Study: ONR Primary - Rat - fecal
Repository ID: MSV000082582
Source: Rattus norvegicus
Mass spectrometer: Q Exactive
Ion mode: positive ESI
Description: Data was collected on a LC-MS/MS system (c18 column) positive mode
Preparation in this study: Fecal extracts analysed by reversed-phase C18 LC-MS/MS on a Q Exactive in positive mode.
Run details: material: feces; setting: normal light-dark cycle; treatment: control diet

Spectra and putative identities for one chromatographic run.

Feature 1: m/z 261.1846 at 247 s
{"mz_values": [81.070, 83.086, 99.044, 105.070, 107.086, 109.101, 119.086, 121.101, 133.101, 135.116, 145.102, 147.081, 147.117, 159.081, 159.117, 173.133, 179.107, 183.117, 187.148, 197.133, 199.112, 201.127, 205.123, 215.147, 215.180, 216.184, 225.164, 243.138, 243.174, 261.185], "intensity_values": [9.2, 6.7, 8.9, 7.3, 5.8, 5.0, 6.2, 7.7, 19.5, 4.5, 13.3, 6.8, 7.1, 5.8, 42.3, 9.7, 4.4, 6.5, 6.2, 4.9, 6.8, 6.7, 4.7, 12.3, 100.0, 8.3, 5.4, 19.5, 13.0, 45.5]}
Likely formula C17H24O2 ([M+H]+, ion C17H25O2+). (p = 0.91).
Annotated peaks: 261.185 precursor; 243.174 C17H23O+ (H2O lost); 225.164 C17H21+ (2 H2O lost); 215.180 C16H23+ (CH2O2 lost); 205.123 C13H17O2+ (C4H8 lost); 201.127 C14H17O+ (C3H8O lost); 199.112 C14H15O+ (C3H10O lost); 197.133 C15H17+ (C2H8O2 lost); 187.148 C14H19+ (C3H6O2 lost); 183.117 C14H15+ (C3H10O2 lost); 179.107 C11H15O2+ (C6H10 lost); 173.133 C13H17+ (C4H8O2 lost); 159.117 C12H15+ (C5H10O2 lost); 159.081 C11H11O+ (C6H14O lost); 147.117 C11H15+ (C6H10O2 lost); 147.081 C10H11O+ (C7H14O lost); 145.102 C11H13+ (C6H12O2 lost); 135.116 C10H15+ (C7H10O2 lost); 133.101 C10H13+ (C7H12O2 lost); 121.101 C9H13+ (C8H12O2 lost); 119.086 C9H11+ (C8H14O2 lost); 109.101 C8H13+ (C9H12O2 lost); 107.086 C8H11+ (C9H14O2 lost); 105.070 C8H9+ (C9H16O2 lost); 99.044 C5H7O2+ (C12H18 lost); 83.086 C6H11+ (C11H14O2 lost); 81.070 C6H9+ (C11H16O2 lost)

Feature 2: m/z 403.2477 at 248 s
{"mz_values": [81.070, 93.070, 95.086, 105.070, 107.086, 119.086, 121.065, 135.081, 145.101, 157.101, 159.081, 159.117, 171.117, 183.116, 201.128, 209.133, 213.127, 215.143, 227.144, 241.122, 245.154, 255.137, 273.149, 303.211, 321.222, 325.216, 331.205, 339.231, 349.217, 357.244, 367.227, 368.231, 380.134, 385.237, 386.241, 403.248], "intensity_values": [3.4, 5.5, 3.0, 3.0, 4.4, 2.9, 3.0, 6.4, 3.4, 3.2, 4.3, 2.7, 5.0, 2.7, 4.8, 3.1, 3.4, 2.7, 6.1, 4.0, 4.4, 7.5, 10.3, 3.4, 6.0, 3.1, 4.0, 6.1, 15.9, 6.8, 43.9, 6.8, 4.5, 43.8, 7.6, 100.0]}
Composition C24H35O5+; not identified further. Likely class: Steroids and steroid derivatives. (p = 1.00).
Annotated peaks: 403.248 precursor; 385.237 C24H33O4+ (H2O lost); 367.227 C24H31O3+ (2 H2O lost); 357.244 C23H33O3+ (CH2O2 lost); 349.217 C24H29O2+ (3 H2O lost); 339.231 C23H31O2+ (CH2O2 + H2O lost); 331.205 C24H27O+ (H8O4 lost); 325.216 C22H29O2+ (C2H6O3 lost); 321.222 C23H29O+ (CH6O4 lost); 303.211 C23H27+ (CH8O5 lost); 273.149 C17H21O3+ (C7H14O2 lost); 255.137 C17H19O2+ (C7H16O3 lost); 245.154 C16H21O2+ (C8H14O3 lost); 241.122 C16H17O2+ (C8H18O3 lost); 227.144 C16H19O+ (C8H16O4 lost); 215.143 C15H19O+ (C9H16O4 lost); 213.127 C15H17O+ (C9H18O4 lost); 209.133 C16H17+ (C8H18O5 lost); 201.128 C14H17O+; 183.116 C14H15+; 171.117 C13H15+; 159.117 C12H15+; 159.081 C11H11O+; 157.101 C12H13+; 145.101 C11H13+; 135.081 C9H11O+; 121.065 C8H9O+; 119.086 C9H11+; 107.086 C8H11+; 105.070 C8H9+; 95.086 C7H11+; 93.070 C7H9+; 81.070 C6H9+

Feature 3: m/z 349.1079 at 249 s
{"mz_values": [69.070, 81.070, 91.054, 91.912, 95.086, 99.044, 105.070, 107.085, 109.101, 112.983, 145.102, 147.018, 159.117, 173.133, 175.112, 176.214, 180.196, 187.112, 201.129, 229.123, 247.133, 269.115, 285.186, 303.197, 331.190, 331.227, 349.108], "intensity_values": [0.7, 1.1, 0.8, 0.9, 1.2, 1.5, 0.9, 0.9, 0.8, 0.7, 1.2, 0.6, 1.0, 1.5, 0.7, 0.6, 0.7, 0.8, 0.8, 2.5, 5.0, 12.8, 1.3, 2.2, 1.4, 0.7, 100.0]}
Likely formula C16H22O5S ([M+Na]+, ion C16H22NaO5S+). (p = 0.92).
Annotated peaks: 349.108 precursor; 269.115 C15H18NaO3+ (CH4O2S lost); 247.133 C15H19O3+ (CH3NaO2S lost); 187.112 C13H15O+ (C3H7NaO4S lost); 175.112 C12H15O+ (C4H7NaO4S lost); 173.133 C13H17+ (C3H5NaO5S lost); 159.117 C12H15+ (C4H7NaO5S lost); 145.102 C11H13+; 109.101 C8H13+; 107.085 C8H11+; 105.070 C8H9+; 99.044 C5H7O2+; 95.086 C7H11+; 91.054 C7H7+; 81.070 C6H9+; 69.070 C5H9+

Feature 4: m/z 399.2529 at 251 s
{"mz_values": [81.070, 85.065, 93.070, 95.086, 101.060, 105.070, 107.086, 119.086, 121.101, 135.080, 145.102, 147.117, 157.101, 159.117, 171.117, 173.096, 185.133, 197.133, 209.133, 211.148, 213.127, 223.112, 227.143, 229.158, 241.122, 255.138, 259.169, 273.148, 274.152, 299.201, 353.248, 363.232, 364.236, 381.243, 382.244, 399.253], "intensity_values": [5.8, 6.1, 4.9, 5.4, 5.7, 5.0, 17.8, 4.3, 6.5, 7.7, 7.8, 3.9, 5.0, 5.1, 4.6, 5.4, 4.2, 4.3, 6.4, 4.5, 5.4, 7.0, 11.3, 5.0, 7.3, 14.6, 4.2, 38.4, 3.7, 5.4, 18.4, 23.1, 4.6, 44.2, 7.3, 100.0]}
Composition C25H35O4+; not identified further. Likely class: Prenol lipids. (p = 1.00).
Annotated peaks: 399.253 precursor; 381.243 C25H33O3+ (H2O lost); 363.232 C25H31O2+ (2 H2O lost); 353.248 C24H33O2+ (CH2O2 lost); 299.201 C20H27O2+ (C5H8O2 lost); 273.148 C17H21O3+ (C8H14O lost); 259.169 C17H23O2+ (C8H12O2 lost); 255.138 C17H19O2+ (C8H16O2 lost); 241.122 C16H17O2+ (C9H18O2 lost); 229.158 C16H21O+ (C9H14O3 lost); 227.143 C16H19O+ (C9H16O3 lost); 223.112 C16H15O+ (C9H20O3 lost); 213.127 C15H17O+ (C10H18O3 lost); 211.148 C16H19+ (C9H16O4 lost); 209.133 C16H17+ (C9H18O4 lost); 197.133 C15H17+; 185.133 C14H17+; 173.096 C12H13O+; 171.117 C13H15+; 159.117 C12H15+; 157.101 C12H13+; 147.117 C11H15+; 145.102 C11H13+; 135.080 C9H11O+; 121.101 C9H13+; 119.086 C9H11+; 107.086 C8H11+; 105.070 C8H9+; 101.060 C5H9O2+; 95.086 C7H11+; 93.070 C7H9+; 85.065 C5H9O+; 81.070 C6H9+

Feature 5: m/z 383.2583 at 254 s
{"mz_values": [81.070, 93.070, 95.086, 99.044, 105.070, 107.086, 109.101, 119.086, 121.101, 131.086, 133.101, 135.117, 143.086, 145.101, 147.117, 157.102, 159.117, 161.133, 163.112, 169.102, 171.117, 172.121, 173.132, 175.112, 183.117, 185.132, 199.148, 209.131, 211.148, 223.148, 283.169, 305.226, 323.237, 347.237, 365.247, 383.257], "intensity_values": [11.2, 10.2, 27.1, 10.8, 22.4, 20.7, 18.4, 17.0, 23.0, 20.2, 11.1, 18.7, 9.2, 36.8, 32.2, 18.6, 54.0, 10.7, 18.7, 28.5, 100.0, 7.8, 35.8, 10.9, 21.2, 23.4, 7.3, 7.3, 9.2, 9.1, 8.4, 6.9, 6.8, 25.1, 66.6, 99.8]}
Level 3: related to the [M+H-H2O]+ ion of 9-acetyl-17-hydroxy-10,14-dimethyl-20-oxahexacyclo[11.9.0.0<2,10>.0<4,9>.0<14, 19>.0<19,21>]docosane, CC(=O)C12CCCCC1CC1C3CC4OC45CC(O)CCC5(C)C3CCC12C, with +O -H2 (+13.9793 Da). That gives C25H35O3+. The formula is firmer than the structure.
Annotated peaks: 383.257 precursor; 365.247 C25H33O2+ (H2O lost); 347.237 C25H31O+ (2 H2O lost); 323.237 C23H31O+ (C2H4O2 lost); 223.148 C17H19+ (C8H16O3 lost); 211.148 C16H19+ (C9H16O3 lost); 199.148 C15H19+ (C10H16O3 lost); 185.132 C14H17+ (C11H18O3 lost); 183.117 C14H15+; 175.112 C12H15O+; 173.132 C13H17+; 171.117 C13H15+; 169.102 C13H13+; 163.112 C11H15O+; 161.133 C12H17+; 159.117 C12H15+; 157.102 C12H13+; 147.117 C11H15+; 145.101 C11H13+; 143.086 C11H11+; 135.117 C10H15+; 133.101 C10H13+; 131.086 C10H11+; 121.101 C9H13+; 119.086 C9H11+; 109.101 C8H13+; 107.086 C8H11+; 105.070 C8H9+; 95.086 C7H11+; 93.070 C7H9+; 81.070 C6H9+

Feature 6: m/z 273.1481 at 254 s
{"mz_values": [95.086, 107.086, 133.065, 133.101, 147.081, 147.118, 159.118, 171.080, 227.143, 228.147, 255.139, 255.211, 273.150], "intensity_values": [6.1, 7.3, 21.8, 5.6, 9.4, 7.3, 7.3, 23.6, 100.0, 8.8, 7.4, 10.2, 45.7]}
Composition C17H21O3+; not identified further. (p = 1.00).
Annotated peaks: 273.150 precursor; 255.139 C17H19O2+ (H2O lost); 227.143 C16H19O+ (CH2O2 lost); 171.080 C12H11O+ (C5H10O2 lost); 159.118 C12H15+ (C5H6O3 lost); 147.118 C11H15+ (C6H6O3 lost); 147.081 C10H11O+ (C7H10O2 lost); 133.101 C10H13+ (C7H8O3 lost); 133.065 C9H9O+ (C8H12O2 lost); 107.086 C8H11+ (C9H10O3 lost); 95.086 C7H11+ (C10H10O3 lost)

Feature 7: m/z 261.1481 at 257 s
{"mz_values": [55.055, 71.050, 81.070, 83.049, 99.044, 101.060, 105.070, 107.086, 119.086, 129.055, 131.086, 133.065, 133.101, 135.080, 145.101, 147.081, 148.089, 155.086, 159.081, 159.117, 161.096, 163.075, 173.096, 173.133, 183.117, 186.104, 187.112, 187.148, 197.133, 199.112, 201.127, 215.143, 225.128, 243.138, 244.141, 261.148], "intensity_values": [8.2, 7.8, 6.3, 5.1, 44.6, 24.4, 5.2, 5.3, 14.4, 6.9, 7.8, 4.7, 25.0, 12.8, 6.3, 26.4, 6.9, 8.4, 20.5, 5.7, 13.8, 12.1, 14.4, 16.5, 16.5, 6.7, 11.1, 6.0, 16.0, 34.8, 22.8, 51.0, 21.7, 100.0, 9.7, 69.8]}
Likely formula C16H20O3 ([M+H]+, ion C16H21O3+). (p = 0.81).
Possible structures (probability): CC(O)C=CC1C=CC(=O)C1=CCCCCCC(=O)O as [M+H-H2O]+, p=0.05; CC=CCC1C=CC(=O)C1=CCC1CCCC(=O)O1 as [M+H]+, p=0.05; something else, p=0.90
Annotated peaks: 261.148 precursor; 243.138 C16H19O2+ (H2O lost); 225.128 C16H17O+ (2 H2O lost); 215.143 C15H19O+ (CH2O2 lost); 201.127 C14H17O+ (C2H4O2 lost); 199.112 C14H15O+ (C2H6O2 lost); 197.133 C15H17+ (CH2O2 + H2O lost); 187.148 C14H19+ (C2H2O3 lost); 187.112 C13H15O+ (C3H6O2 lost); 183.117 C14H15+ (C2H6O3 lost); 173.133 C13H17+ (C3H4O3 lost); 173.096 C12H13O+ (C4H8O2 lost); 163.075 C10H11O2+ (C6H10O lost); 161.096 C11H13O+ (C5H8O2 lost); 159.117 C12H15+ (C4H6O3 lost); 159.081 C11H11O+ (C5H10O2 lost); 155.086 C12H11+ (C4H10O3 lost); 147.081 C10H11O+ (C6H10O2 lost); 145.101 C11H13+ (C5H8O3 lost); 135.080 C9H11O+ (C7H10O2 lost); 133.101 C10H13+ (C6H8O3 lost); 133.065 C9H9O+ (C7H12O2 lost); 131.086 C10H11+ (C6H10O3 lost); 129.055 C6H9O3+ (C10H12 lost); 119.086 C9H11+ (C7H10O3 lost); 107.086 C8H11+ (C8H10O3 lost); 105.070 C8H9+ (C8H12O3 lost); 101.060 C5H9O2+ (C11H12O lost); 99.044 C5H7O2+ (C11H14O lost); 83.049 C5H7O+ (C11H14O2 lost); 81.070 C6H9+ (C10H12O3 lost); 71.050 C4H7O+ (C12H14O2 lost); 55.055 C4H7+

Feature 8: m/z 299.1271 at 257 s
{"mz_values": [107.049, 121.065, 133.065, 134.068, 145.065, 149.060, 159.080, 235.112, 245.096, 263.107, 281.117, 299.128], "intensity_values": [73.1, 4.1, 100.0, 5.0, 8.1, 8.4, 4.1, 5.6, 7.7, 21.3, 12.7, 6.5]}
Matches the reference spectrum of Enterolactone. Formula C18H18O4, ion [M+H]+, structure O=C1OCC(Cc2cccc(O)c2)C1Cc1cccc(O)c1. Class: Furanoid lignans.
Annotated peaks: 299.128 precursor; 281.117 C18H17O3+ (H2O lost); 263.107 C18H15O2+ (2 H2O lost); 245.096 C18H13O+ (3 H2O lost); 235.112 C17H15O+ (CH2O2 + H2O lost); 159.080 C11H11O+ (C7H8O3 lost); 149.060 C9H9O2+ (C9H10O2 lost); 145.065 C10H9O+ (C8H10O3 lost); 133.065 C9H9O+ (C9H10O3 lost); 121.065 C8H9O+ (C10H10O3 lost); 107.049 C7H7O+ from *Cc1cccc(O)c1

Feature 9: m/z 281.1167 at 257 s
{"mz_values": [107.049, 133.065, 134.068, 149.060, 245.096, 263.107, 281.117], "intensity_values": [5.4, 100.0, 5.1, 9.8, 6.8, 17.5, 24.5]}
Composition C18H17O3+; not identified further. Likely class: Furanoid lignans. (p = 0.98).
Possible structures for C18H18O4 [M+H-H2O]+ (probability): Enterolactone, O=C1OCC(Cc2cccc(O)c2)C1Cc1cccc(O)c1, p=0.30; something else, p=0.70
Annotated peaks: 281.117 precursor; 263.107 C18H15O2+ (H2O lost); 245.096 C18H13O+ (2 H2O lost); 149.060 C9H9O2+ (C9H8O lost); 133.065 C9H9O+ (C9H8O2 lost); 107.049 C7H7O+ (C11H10O2 lost)

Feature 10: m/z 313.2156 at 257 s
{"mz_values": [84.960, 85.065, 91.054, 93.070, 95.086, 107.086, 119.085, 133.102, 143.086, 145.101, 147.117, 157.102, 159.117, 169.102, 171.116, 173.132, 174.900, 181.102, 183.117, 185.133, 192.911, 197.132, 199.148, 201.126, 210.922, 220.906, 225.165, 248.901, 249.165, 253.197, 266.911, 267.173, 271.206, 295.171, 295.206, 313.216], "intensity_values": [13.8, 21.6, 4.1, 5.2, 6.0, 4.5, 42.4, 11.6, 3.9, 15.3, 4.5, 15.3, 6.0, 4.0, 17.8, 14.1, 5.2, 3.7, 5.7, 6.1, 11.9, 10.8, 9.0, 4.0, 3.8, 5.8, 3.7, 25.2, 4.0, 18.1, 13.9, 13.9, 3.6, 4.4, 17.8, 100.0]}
Composition C21H29O2+; not identified further. Likely class: Steroids and steroid derivatives. Possibly formed in the source. (p = 1.00).
Annotated peaks: 313.216 precursor; 295.206 C21H27O+ (H2O lost); 271.206 C19H27O+ (C2H2O lost); 249.165 C19H21+ (C2H8O2 lost); 225.165 C17H21+ (C4H8O2 lost); 199.148 C15H19+ (C6H10O2 lost); 197.132 C15H17+ (C6H12O2 lost); 185.133 C14H17+ (C7H12O2 lost); 183.117 C14H15+ (C7H14O2 lost); 181.102 C14H13+ (C7H16O2 lost); 173.132 C13H17+ (C8H12O2 lost); 171.116 C13H15+ (C8H14O2 lost); 169.102 C13H13+ (C8H16O2 lost); 159.117 C12H15+ (C9H14O2 lost); 157.102 C12H13+ (C9H16O2 lost); 147.117 C11H15+ (C10H14O2 lost); 145.101 C11H13+ (C10H16O2 lost); 143.086 C11H11+ (C10H18O2 lost); 133.102 C10H13+ (C11H16O2 lost); 119.085 C9H11+ (C12H18O2 lost); 107.086 C8H11+; 95.086 C7H11+; 93.070 C7H9+; 91.054 C7H7+; 85.065 C5H9O+

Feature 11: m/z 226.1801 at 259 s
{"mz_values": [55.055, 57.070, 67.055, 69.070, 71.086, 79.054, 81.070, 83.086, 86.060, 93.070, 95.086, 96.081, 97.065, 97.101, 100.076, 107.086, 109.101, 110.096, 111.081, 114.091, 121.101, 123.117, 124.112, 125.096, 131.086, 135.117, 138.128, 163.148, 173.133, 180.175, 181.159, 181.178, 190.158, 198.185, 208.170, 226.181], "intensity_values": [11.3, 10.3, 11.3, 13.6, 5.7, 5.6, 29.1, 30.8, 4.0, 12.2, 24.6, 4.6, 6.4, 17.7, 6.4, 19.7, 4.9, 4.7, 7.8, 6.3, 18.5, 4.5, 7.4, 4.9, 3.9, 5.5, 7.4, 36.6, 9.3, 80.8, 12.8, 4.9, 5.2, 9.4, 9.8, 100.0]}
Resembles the [M+H-H2O]+ spectrum of FA 13:1;O2 (m/z 227.1642); the precursor differs by +HN -O. That gives C13H24NO2+. Suggests O replaced by NH (such as acid to amide). The formula is firmer than the structure.
Annotated peaks: 226.181 precursor; 181.159 C12H21O+ (CH3NO lost); 180.175 C12H22N+ (CH2O2 lost); 163.148 C12H19+ (CH5NO2 lost); 138.128 C9H16N+ (C4H8O2 lost); 135.117 C10H15+ (C3H9NO2 lost); 125.096 C8H13O+ (C5H11NO lost); 124.112 C8H14N+ (C5H10O2 lost); 123.117 C9H15+ (C4H9NO2 lost); 121.101 C9H13+ (C4H11NO2 lost); 114.091 C6H12NO+ (C7H12O lost); 111.081 C7H11O+ (C6H13NO lost); 110.096 C7H12N+ (C6H12O2 lost); 109.101 C8H13+ (C5H11NO2 lost); 107.086 C8H11+ (C5H13NO2 lost); 100.076 C5H10NO+ (C8H14O lost); 97.101 C7H13+ (C6H11NO2 lost); 97.065 C6H9O+ (C7H15NO lost); 96.081 C6H10N+ (C7H14O2 lost); 95.086 C7H11+ (C6H13NO2 lost); 93.070 C7H9+ (C6H15NO2 lost); 83.086 C6H11+ (C7H13NO2 lost); 81.070 C6H9+ (C7H15NO2 lost); 79.054 C6H7+ (C7H17NO2 lost); 71.086 C5H11+ (C8H13NO2 lost); 69.070 C5H9+ (C8H15NO2 lost); 67.055 C5H7+ (C8H17NO2 lost); 57.070 C4H9+ (C9H15NO2 lost); 55.055 C4H7+ (C9H17NO2 lost)

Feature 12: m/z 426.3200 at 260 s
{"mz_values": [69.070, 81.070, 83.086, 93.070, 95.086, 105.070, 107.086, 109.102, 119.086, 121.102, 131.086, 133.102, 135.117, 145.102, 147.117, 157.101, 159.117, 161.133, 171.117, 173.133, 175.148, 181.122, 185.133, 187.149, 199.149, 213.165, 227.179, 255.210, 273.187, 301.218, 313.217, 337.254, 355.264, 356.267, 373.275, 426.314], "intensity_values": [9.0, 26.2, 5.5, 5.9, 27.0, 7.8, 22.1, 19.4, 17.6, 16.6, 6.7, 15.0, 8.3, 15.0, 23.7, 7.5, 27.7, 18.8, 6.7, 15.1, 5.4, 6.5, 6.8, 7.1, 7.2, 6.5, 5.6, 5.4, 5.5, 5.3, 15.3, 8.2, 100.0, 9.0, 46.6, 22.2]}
Formula C24H40O5, ion [M+NH4]+. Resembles cholic acid (CC(CCC(=O)O)C1CCC2C3C(O)CC4CC(O)CCC4(C)C3CC(O)C12C) but not peak for peak; possibly an isomer. Class: Lipids and lipid-like molecules > Steroids and steroid derivatives.
Annotated peaks: 373.275 C24H37O3+ (2 H2O + NH3 lost); 355.264 C24H35O2+ (H9NO3 lost); 337.254 C24H33O+ (H11NO4 lost); 227.179 C17H23+ (C7H21NO5 lost); 213.165 C16H21+; 199.149 C15H19+; 187.149 C14H19+; 185.133 C14H17+; 173.133 C13H17+; 171.117 C13H15+; 161.133 C12H17+; 159.117 C12H15+; 157.101 C12H13+; 147.117 C11H15+; 145.102 C11H13+; 135.117 C10H15+; 133.102 C10H13+; 131.086 C10H11+; 121.102 C9H13+; 119.086 C9H11+; 109.102 C8H13+; 107.086 C8H11+; 105.070 C8H9+; 95.086 C7H11+; 93.070 C7H9+; 83.086 C6H11+; 81.070 C6H9+; 69.070 C5H9+

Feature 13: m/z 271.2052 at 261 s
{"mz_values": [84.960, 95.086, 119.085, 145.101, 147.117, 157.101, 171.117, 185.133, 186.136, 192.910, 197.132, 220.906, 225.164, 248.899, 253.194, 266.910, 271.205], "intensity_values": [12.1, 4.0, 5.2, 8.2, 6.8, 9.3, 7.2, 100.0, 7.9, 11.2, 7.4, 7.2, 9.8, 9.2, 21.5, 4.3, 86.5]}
Composition C19H27O+; not identified further. (p = 1.00).
Annotated peaks: 271.205 precursor; 253.194 C19H25+ (H2O lost); 225.164 C17H21+ (C2H6O lost); 197.132 C15H17+ (C4H10O lost); 185.133 C14H17+ (C5H10O lost); 171.117 C13H15+ (C6H12O lost); 157.101 C12H13+ (C7H14O lost); 147.117 C11H15+ (C8H12O lost); 145.101 C11H13+ (C8H14O lost); 119.085 C9H11+ (C10H16O lost); 95.086 C7H11+ (C12H16O lost)

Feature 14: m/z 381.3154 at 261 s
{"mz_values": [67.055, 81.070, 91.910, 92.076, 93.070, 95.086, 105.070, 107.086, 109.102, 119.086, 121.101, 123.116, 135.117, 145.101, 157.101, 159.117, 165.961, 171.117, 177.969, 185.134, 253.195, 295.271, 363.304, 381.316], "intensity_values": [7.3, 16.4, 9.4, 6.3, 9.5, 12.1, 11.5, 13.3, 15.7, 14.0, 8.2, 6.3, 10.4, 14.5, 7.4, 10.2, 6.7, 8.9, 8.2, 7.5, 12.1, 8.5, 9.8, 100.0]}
Composition C27H41O+; not identified further. Likely class: Steroids and steroid derivatives. (p = 0.95).
Annotated peaks: 381.316 precursor; 363.304 C27H39+ (H2O lost); 253.195 C19H25+ (C8H16O lost); 171.117 C13H15+; 159.117 C12H15+; 157.101 C12H13+; 145.101 C11H13+; 135.117 C10H15+; 123.116 C9H15+; 121.101 C9H13+; 119.086 C9H11+; 109.102 C8H13+; 107.086 C8H11+; 105.070 C8H9+; 95.086 C7H11+; 93.070 C7H9+; 81.070 C6H9+; 67.055 C5H7+

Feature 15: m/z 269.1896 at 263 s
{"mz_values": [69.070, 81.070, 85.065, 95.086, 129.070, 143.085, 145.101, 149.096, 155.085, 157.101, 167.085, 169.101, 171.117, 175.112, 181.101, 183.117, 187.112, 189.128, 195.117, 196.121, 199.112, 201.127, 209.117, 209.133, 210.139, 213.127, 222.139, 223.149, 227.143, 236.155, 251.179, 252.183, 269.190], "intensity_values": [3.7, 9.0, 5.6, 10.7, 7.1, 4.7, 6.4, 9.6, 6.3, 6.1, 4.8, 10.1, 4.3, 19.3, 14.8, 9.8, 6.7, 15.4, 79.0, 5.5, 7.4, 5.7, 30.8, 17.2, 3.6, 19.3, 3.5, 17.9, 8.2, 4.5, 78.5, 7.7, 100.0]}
Composition C19H25O+; not identified further. (p = 1.00).
Annotated peaks: 269.190 precursor; 251.179 C19H23+ (H2O lost); 227.143 C16H19O+ (C3H6 lost); 223.149 C17H19+ (C2H6O lost); 213.127 C15H17O+ (C4H8 lost); 209.133 C16H17+ (C3H8O lost); 201.127 C14H17O+ (C5H8 lost); 199.112 C14H15O+ (C5H10 lost); 195.117 C15H15+ (C4H10O lost); 189.128 C13H17O+ (C6H8 lost); 187.112 C13H15O+ (C6H10 lost); 183.117 C14H15+ (C5H10O lost); 181.101 C14H13+ (C5H12O lost); 175.112 C12H15O+ (C7H10 lost); 171.117 C13H15+ (C6H10O lost); 169.101 C13H13+ (C6H12O lost); 167.085 C13H11+ (C6H14O lost); 157.101 C12H13+ (C7H12O lost); 155.085 C12H11+ (C7H14O lost); 149.096 C10H13O+ (C9H12 lost); 145.101 C11H13+ (C8H12O lost); 143.085 C11H11+ (C8H14O lost); 129.070 C10H9+ (C9H16O lost); 95.086 C7H11+ (C12H14O lost); 85.065 C5H9O+ (C14H16 lost); 81.070 C6H9+ (C13H16O lost); 69.070 C5H9+

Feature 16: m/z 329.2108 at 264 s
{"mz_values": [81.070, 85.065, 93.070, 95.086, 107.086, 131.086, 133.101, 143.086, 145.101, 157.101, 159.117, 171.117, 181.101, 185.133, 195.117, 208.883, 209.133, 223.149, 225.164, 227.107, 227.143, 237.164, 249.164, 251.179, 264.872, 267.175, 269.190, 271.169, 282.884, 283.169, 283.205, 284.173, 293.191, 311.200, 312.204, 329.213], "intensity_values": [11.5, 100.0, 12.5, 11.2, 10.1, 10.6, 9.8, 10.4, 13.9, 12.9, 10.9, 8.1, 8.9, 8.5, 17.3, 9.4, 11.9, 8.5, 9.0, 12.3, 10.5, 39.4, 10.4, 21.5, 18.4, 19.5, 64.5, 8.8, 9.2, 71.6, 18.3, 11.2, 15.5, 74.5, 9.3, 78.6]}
Composition C21H29O3+; not identified further. (p = 0.99).
Annotated peaks: 329.213 precursor; 311.200 C21H27O2+ (H2O lost); 293.191 C21H25O+ (2 H2O lost); 283.205 C20H27O+ (CH2O2 lost); 283.169 C19H23O2+ (C2H6O lost); 271.169 C18H23O2+ (C3H6O lost); 269.190 C19H25O+ (C2H4O2 lost); 267.175 C19H23O+ (C2H6O2 lost); 251.179 C19H23+ (C2H6O3 lost); 249.164 C19H21+ (C2H8O3 lost); 237.164 C18H21+ (C3H8O3 lost); 227.143 C16H19O+ (C5H10O2 lost); 227.107 C15H15O2+ (C6H14O lost); 225.164 C17H21+ (C4H8O3 lost); 223.149 C17H19+ (C4H10O3 lost); 209.133 C16H17+ (C5H12O3 lost); 195.117 C15H15+ (C6H14O3 lost); 185.133 C14H17+ (C7H12O3 lost); 181.101 C14H13+ (C7H16O3 lost); 171.117 C13H15+ (C8H14O3 lost); 159.117 C12H15+ (C9H14O3 lost); 157.101 C12H13+ (C9H16O3 lost); 145.101 C11H13+ (C10H16O3 lost); 143.086 C11H11+ (C10H18O3 lost); 133.101 C10H13+ (C11H16O3 lost); 131.086 C10H11+ (C11H18O3 lost); 107.086 C8H11+; 95.086 C7H11+; 93.070 C7H9+; 85.065 C5H9O+; 81.070 C6H9+

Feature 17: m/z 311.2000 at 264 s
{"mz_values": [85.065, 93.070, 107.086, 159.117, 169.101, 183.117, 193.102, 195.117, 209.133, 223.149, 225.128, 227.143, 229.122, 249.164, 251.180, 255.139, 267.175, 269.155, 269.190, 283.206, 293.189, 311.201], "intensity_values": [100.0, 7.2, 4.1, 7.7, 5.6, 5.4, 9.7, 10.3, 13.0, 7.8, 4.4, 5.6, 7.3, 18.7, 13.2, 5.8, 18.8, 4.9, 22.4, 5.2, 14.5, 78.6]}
Composition C21H27O2+; not identified further. (p = 0.96) Possibly an in-source product of 16.
Annotated peaks: 311.201 precursor; 293.189 C21H25O+ (H2O lost); 283.206 C20H27O+ (CO lost); 269.190 C19H25O+ (C2H2O lost); 269.155 C18H21O2+ (C3H6 lost); 267.175 C19H23O+ (C2H4O lost); 255.139 C17H19O2+ (C4H8 lost); 251.180 C19H23+ (C2H4O2 lost); 249.164 C19H21+ (C2H6O2 lost); 229.122 C15H17O2+ (C6H10 lost); 227.143 C16H19O+ (C5H8O lost); 225.128 C16H17O+ (C5H10O lost); 223.149 C17H19+ (C4H8O2 lost); 209.133 C16H17+ (C5H10O2 lost); 195.117 C15H15+ (C6H12O2 lost); 193.102 C15H13+ (C6H14O2 lost); 183.117 C14H15+ (C7H12O2 lost); 169.101 C13H13+ (C8H14O2 lost); 159.117 C12H15+ (C9H12O2 lost); 107.086 C8H11+; 93.070 C7H9+; 85.065 C5H9O+

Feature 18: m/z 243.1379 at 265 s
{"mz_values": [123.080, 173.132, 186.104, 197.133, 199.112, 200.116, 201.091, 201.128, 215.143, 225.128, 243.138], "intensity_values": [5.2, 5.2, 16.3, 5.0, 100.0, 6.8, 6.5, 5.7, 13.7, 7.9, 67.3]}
Composition C16H19O2+; not identified further. (p = 0.99).
Annotated peaks: 243.138 precursor; 225.128 C16H17O+ (H2O lost); 215.143 C15H19O+ (CO lost); 201.128 C14H17O+ (C2H2O lost); 201.091 C13H13O2+ (C3H6 lost); 199.112 C14H15O+ (C2H4O lost); 197.133 C15H17+ (CH2O2 lost); 186.104 C13H14O+•; 173.132 C13H17+ (C3H2O2 lost); 123.080 C8H11O+ (C8H8O lost)
